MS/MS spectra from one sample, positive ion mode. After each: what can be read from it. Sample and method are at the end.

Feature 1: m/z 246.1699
Vs, over 60%: 95.0491 [C6H7O+] 153.0910 [C9H13O2+ loss of C3H11NO2]
S, 25 to 60%: 86.0965 99.0440 [C5H7O2+] 211.1330 [C12H19O3+ loss of H2O + NH3]
M, 5 to 25%: 87.0998 109.0649 [C7H9O+] 124.0871 132.0294 151.1117 [C10H15O+ loss of C2H9NO3] 154.0945 169.1223 [C10H17O2+ loss of C2H7NO2] 193.0863 211.0965
-> Ion formula C12H24NO4+; adduct and structure open. Observed at 2.1 min.

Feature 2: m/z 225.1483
Vs, over 60%: 85.0285 [C4H5O2+] 123.0806 [C8H11O+] 123.1169 [C9H15+] 207.1492
S, 25 to 60%: 71.0494 [C4H7O+] 95.0491 [C6H7O+] 95.0856 [C7H11+] 99.0441 [C5H7O2+] 109.1013 [C8H13+] 121.1012 [C9H13+] 133.1013 [C10H13+ loss of C3H8O3] 149.0963 [C10H13O+ loss of C3H8O2] 207.1382 [C13H19O2+ loss of H2O] 209.1539
-> Ion formula C13H21O3+; adduct and structure open. Observed at 2.3 min.

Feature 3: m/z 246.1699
Vs, over 60%: 86.0965 95.0491 [C6H7O+] 99.0441 [C5H7O2+] 153.0911 [C9H13O2+ loss of C3H11NO2] 211.1331 [C12H19O3+ loss of H2O + NH3]
S, 25 to 60%: 109.0649 [C7H9O+] 135.0807 [C9H11O+] 151.1119 [C10H15O+ loss of C2H9NO3] 169.1223 [C10H17O2+ loss of C2H7NO2] 193.1227 [C12H17O2+ loss of 2 H2O + NH3]
M, 5 to 25%: 87.0998 124.0872 133.1015 [C10H13+] 175.1119 [C12H15O+ loss of H9NO3]
-> Ion formula C12H24NO4+; adduct and structure open. Observed at 2.3 min.

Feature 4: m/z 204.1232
Vs, over 60%: 123.0806 [C8H11O+ loss of CH7NO3] 151.0755 [C9H11O2+ loss of 2 H2O + NH3] 169.0860 [C9H13O3+ loss of H2O + NH3] 187.0968 [C9H15O4+ loss of NH3]
M, 5 to 25%: 81.0700 [C6H9+] 95.0855 [C7H11+] 105.0699 [C8H9+ loss of CH9NO4] 109.0649 [C7H9O+ loss of C2H9NO3] 141.0913 [C8H13O2+ loss of CH5NO2] 143.1069 [C8H15O2+ loss of CH3NO2] 152.0787 170.0894 171.1016 188.1001
-> Ion formula C9H18NO4+; adduct and structure open. Observed at 2.3 min.

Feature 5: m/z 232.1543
Vs, over 60%: 133.1014 [C10H13+ loss of CH9NO4] 139.0756 [C8H11O2+ loss of C3H11NO2]
S, 25 to 60%: 97.0284 [C5H5O2+] 111.0805 [C7H11O+] 179.1068 [C11H15O2+ loss of 2 H2O + NH3] 197.1175 [C11H17O3+ loss of H2O + NH3]
M, 5 to 25%: 93.0699 [C7H9+] 109.1013 [C8H13+] 115.0391 [C5H7O3+] 119.0857 [C9H11+] 157.0859 [C8H13O3+ loss of C3H9NO] 158.0962 159.0998 186.1492 [C10H20NO2+ loss of CH2O2]
-> Ion formula C11H22NO4+; adduct and structure open. Observed at 2.3 min.

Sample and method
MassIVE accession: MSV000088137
